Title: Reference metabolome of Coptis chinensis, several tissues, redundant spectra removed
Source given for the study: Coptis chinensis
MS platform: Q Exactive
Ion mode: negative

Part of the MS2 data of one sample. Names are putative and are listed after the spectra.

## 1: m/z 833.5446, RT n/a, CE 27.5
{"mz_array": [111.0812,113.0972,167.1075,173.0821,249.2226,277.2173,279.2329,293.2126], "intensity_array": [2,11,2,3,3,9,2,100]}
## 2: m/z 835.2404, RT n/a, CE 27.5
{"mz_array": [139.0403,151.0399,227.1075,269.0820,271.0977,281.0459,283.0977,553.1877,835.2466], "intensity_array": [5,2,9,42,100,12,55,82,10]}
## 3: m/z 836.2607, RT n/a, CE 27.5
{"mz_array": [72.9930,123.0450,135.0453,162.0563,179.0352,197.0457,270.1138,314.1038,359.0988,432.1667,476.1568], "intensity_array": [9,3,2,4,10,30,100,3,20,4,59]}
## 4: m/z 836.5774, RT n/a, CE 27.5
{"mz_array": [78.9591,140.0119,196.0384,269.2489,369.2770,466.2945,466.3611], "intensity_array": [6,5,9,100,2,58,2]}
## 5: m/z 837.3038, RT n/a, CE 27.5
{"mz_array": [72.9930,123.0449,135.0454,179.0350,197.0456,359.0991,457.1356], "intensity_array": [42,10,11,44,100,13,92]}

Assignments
1 (833.5446): Not annotated.
2 (835.2404): Unassigned.
3 (836.2607): Unknown.
4 (836.5774): Not annotated.
5 (837.3038): Not annotated.
